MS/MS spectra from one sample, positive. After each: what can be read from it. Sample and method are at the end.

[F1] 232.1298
TOP, above 60% of base peak:
133.0607 [C4H9N2O3+ (loss of C5H9NO)]
HIGH, 25-60%:
208.9548
MID, 5-25%:
232.1317 [C9H18N3O4+ precursor] / 226.9654 / 215.1027 [C9H15N2O4+ (loss of NH3)] / 87.0554 [C3H7N2O+ (loss of C6H11NO3)]
LOW, below 5%:
208.9965 / 204.0181 / 190.9863 / 190.9451 / 116.0340 / 88.0394 / 84.9597 / 84.0809
-> Likely formula C9H17N3O4 ([M+H]+, ion C9H18N3O4+). Class: Carboxylic acids and derivatives. Eluted at 0.8 min.

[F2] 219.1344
TOP, above 60% of base peak:
148.0603 [C5H10NO4+ (loss of C4H9N)]
HIGH, 25-60%:
219.1338 [C9H19N2O4+ precursor] / 201.0869 / 190.9521 / 172.9404 / 130.0499 [C5H8NO3+ (loss of C4H11NO)] / 120.0655 [C4H10NO3+ (loss of C5H9NO)] / 102.0549 [C4H8NO2+ (loss of C5H11NO2)] / 90.0550 [C3H8NO2+ (loss of C6H11NO2)] / 86.0965 [C5H12N+ (loss of C4H7NO4)] / 84.0445 [C4H6NO+ (loss of C5H13NO3)]
MID, 5-25%:
201.1230 [C9H17N2O3+ (loss of H2O)] / 155.0814 [C7H11N2O2+ (loss of C2H8O2)] / 112.0758 [C6H10NO+ (loss of C3H9NO3)]
-> Likely formula C9H18N2O4 ([M+H]+, ion C9H19N2O4+). Class: Carboxylic acids and derivatives. Eluted at 0.8 min.
Structure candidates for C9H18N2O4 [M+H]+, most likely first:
- 18% valylthreonine, CC(C)C(N)C(=O)NC(C(=O)O)C(C)O
- 82% other

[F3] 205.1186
TOP, above 60% of base peak:
205.1181 [C8H17N2O4+ precursor]
HIGH, 25-60%:
187.1079 [C8H15N2O3+ (loss of H2O)] / 170.0448 / 106.0498 [C3H8NO3+ (loss of C5H9NO)] / 88.0394 [C3H6NO2+ (loss of C5H11NO2)] / 84.0445 [C4H6NO+ (loss of C4H11NO3)]
MID, 5-25%:
187.0723 / 159.1141 / 148.0607 [C5H10NO4+ (loss of C3H7N)] / 130.0498 [C5H8NO3+ (loss of C3H9NO)] / 128.9507 / 124.0394 [C6H6NO2+ (loss of C2H11NO2)] / 118.0862 [C5H12NO2+ (loss of C3H5NO2)] / 90.0549 [C3H8NO2+ (loss of C5H9NO2)]
-> Likely formula C8H16N2O4 ([M+H]+, ion C8H17N2O4+). Class: Carboxylic acids and derivatives. Eluted at 0.9 min.

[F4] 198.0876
TOP, above 60% of base peak:
110.0712 [C5H8N3+ histidine immonium]
HIGH, 25-60%:
156.0768 [C6H10N3O2+ (loss of C2H2O)] / 152.0816 [C7H10N3O+ (loss of CH2O2)]
MID, 5-25%:
198.0873 [C8H12N3O3+ precursor] / 180.0771 [C8H10N3O2+ (loss of H2O)] / 152.0705
LOW, below 5%:
181.0486 / 139.0389 / 135.0440 / 95.0603 [C5H7N2+ (loss of C3H5NO3)]
-> [M+H]+ of N-Acetylhistidine (C8H11N3O3); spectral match. CC(=O)NC(Cc1cnc[nH]1)C(=O)O. Compound class: Organic acids and derivatives > Carboxylic acids and derivatives. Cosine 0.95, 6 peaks. Eluted at 0.9 min.

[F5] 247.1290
TOP, above 60% of base peak:
148.0603 [C5H10NO4+ (loss of C5H9NO)]
HIGH, 25-60%:
247.1289 [C10H19N2O5+ precursor]
MID, 5-25%:
147.0762 [C5H11N2O3+ (loss of C5H8O2)] / 133.0607 [C4H9N2O3+ (loss of C6H10O2)] / 130.0499 [C5H8NO3+ (loss of C5H11NO2)] / 102.0549 [C4H8NO2+ (loss of C6H11NO3)] / 87.0997 / 86.0965 [C5H12N+ (loss of C5H7NO5)] / 84.0445 [C4H6NO+ (loss of C6H13NO4)]
LOW, below 5%:
230.1223 / 229.1196 / 201.1229 / 134.0646 / 131.0533
-> Likely formula C10H18N2O5 ([M+H]+, ion C10H19N2O5+). Class: Carboxylic acids and derivatives. Eluted at 0.9 min.

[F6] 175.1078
TOP, above 60% of base peak:
175.1072 [C7H15N2O3+ precursor]
MID, 5-25%:
165.0073 / 158.0811 [C7H12NO3+ (loss of NH3)] / 130.0862 [C6H12NO2+ (loss of CH3NO)] / 127.0390 / 116.0705 [C5H10NO2+ (loss of C2H5NO)] / 112.0757 [C6H10NO+ (loss of CH5NO2)] / 104.0705 [C4H10NO2+ (loss of C3H5NO)] / 98.0600 [C5H8NO+ (loss of C2H7NO2)]
LOW, below 5%:
157.0973 [C7H13N2O2+ (loss of H2O)] / 130.0974 / 129.0476 / 97.0281 [C5H5O2+ (loss of C2H10N2O)] / 84.9600
-> Likely formula C7H14N2O3 ([M+H]+, ion C7H15N2O3+). Eluted at 0.9 min.

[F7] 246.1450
TOP, above 60% of base peak:
86.0965 [C5H12N+ (loss of C5H8N2O4)]
HIGH, 25-60%:
147.0763 [C5H11N2O3+ (loss of C5H9NO)] / 133.0607 [C4H9N2O3+ (loss of C6H11NO)]
MID, 5-25%:
246.1449 [C10H20N3O4+ precursor] / 229.1185 [C10H17N2O4+ (loss of NH3)] / 200.0916 [C9H14NO4+ (loss of CH6N2)] / 130.0498 [C5H8NO3+ (loss of C5H12N2O)] / 87.0553 [C3H7N2O+ (loss of C7H13NO3)]
LOW, below 5%:
228.1055 / 152.0705 [C8H10NO2+ (loss of C2H10N2O2)] / 116.0706 / 114.0380 / 113.0345 / 84.0445 [C4H6NO+ (loss of C6H14N2O3)]
-> Likely formula C10H19N3O4 ([M+H]+, ion C10H20N3O4+). Class: Carboxylic acids and derivatives. Eluted at 0.9 min.
Structure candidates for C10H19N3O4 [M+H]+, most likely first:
- 9% leucylasparagine, CC(C)CC(N)C(=O)NC(CC(N)=O)C(=O)O
- 4% Ile-Asn, CCC(C)C(N)C(=O)NC(CC(N)=O)C(=O)O
- 87% other

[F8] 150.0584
TOP, above 60% of base peak:
133.0316 [C5H9O2S+ (loss of NH3)] / 104.0528 [C4H10NS+ (loss of CH2O2)]
HIGH, 25-60%:
102.0549 [C4H8NO2+ (loss of CH4S)]
MID, 5-25%:
150.0588 [C5H12NO2S+ precursor] / 87.0263 [C4H7S+ (loss of CH5NO2)]
LOW, below 5%:
122.0191 / 85.0285
-> C5H11NO2S, seen as [M+H]+; assigned to Methionine, CSCCC(N)C(=O)O. Class: Carboxylic acids and derivatives. Eluted at 0.9 min.
Structure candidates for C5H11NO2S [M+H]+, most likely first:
- 91% Methionine, CSCCC(N)C(=O)O
- 9% other

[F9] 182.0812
TOP, above 60% of base peak:
136.0755 [C8H10NO+ (loss of CH2O2)]
HIGH, 25-60%:
165.0545 [C9H9O3+ (loss of NH3)] / 123.0439 [C7H7O2+ (loss of C2H5NO)]
MID, 5-25%:
147.0439 [C9H7O2+ (loss of H2O + NH3)] / 119.0491 [C8H7O+ (loss of CH5NO2)] / 91.0542 [C7H7+ (loss of C2H5NO3)]
LOW, below 5%:
182.0808 [C9H12NO3+ precursor] / 95.0491 [C6H7O+ (loss of C3H5NO2)]
-> Level 2: Tyrosine | C9H11NO3 | [M+H]+ | NC(Cc1ccc(O)cc1)C(=O)O. Class: Organic acids and derivatives > Carboxylic acids and derivatives. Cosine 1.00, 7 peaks. Eluted at 1.0 min.

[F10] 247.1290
TOP, above 60% of base peak:
86.0965 [C5H12N+ (loss of C5H7NO5)]
HIGH, 25-60%:
183.1128 [C9H15N2O2+ (loss of CH2O2 + H2O)]
MID, 5-25%:
247.1289 [C10H19N2O5+ precursor] / 229.1381 / 229.1184 [C10H17N2O4+ (loss of H2O)] / 118.0862 [C5H12NO2+ (loss of C5H7NO3)] / 84.0445 [C4H6NO+ (loss of C6H13NO4)]
LOW, below 5%:
230.1217 / 211.1078 / 184.1162 / 155.1178 / 148.0604 / 138.0913 / 102.0549 [C4H8NO2+ (loss of C6H11NO3)]
-> Likely formula C10H18N2O5 ([M+H]+, ion C10H19N2O5+). Class: Carboxylic acids and derivatives. Eluted at 1.0 min.
Structure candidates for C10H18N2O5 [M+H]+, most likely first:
- 14% Ile-Asp, CCC(C)C(N)C(=O)NC(CC(=O)O)C(=O)O
- 12% Leu-Asp, CC(C)CC(N)C(=O)NC(CC(=O)O)C(=O)O
- 3% Asp-Ile, CCC(C)C(NC(=O)C(N)CC(=O)O)C(=O)O
- 71% other

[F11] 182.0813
TOP, above 60% of base peak:
136.0756 [C8H10NO+ (loss of CH2O2)]
HIGH, 25-60%:
165.0546 [C9H9O3+ (loss of NH3)] / 123.0440 [C7H7O2+ (loss of C2H5NO)]
MID, 5-25%:
182.0807 [C9H12NO3+ precursor] / 150.0549 / 147.0440 [C9H7O2+ (loss of H2O + NH3)] / 119.0491 [C8H7O+ (loss of CH5NO2)] / 91.0542 [C7H7+ (loss of C2H5NO3)]
LOW, below 5%:
164.0704 / 103.0389 / 95.0491 [C6H7O+ (loss of C3H5NO2)]
-> Tyrosine, C9H11NO3, [M+H]+, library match (level 2). SMILES NC(Cc1ccc(O)cc1)C(=O)O. (Organic acids and derivatives > Carboxylic acids and derivatives). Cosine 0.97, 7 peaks. Eluted at 1.1 min.

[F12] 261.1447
TOP, above 60% of base peak:
86.0965 [C5H12N+ (loss of C6H9NO5)]
MID, 5-25%:
261.1443 [C11H21N2O5+ precursor] / 162.0760 [C6H12NO4+ (loss of C5H9NO)] / 148.0603 [C5H10NO4+ (loss of C6H11NO)] / 130.0498 [C5H8NO3+ (loss of C6H13NO2)]
LOW, below 5%:
116.0706 [C5H10NO2+ (loss of C6H11NO3)] / 102.0549 [C4H8NO2+ (loss of C7H13NO3)] / 84.0445 [C4H6NO+ (loss of C7H15NO4)]
-> [M+H]+ of Leu-Glu (C11H20N2O5); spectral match. CC(C)CC(N)C(=O)NC(CCC(=O)O)C(=O)O Could also be Isoleucylglutamate (CCC(C)C(N)C(=O)NC(CCC(=O)O)C(=O)O). (Organic acids and derivatives > Carboxylic acids and derivatives). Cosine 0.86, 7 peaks. Eluted at 1.1 min.

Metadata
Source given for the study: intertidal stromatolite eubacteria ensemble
MS platform: Q Exactive
This injection: site: S7; material: pool water (dissolved organic matter); setting: stromatolite barrage pool; method: C18 reverse phase, positive ESI, Q Exactive
Dataset: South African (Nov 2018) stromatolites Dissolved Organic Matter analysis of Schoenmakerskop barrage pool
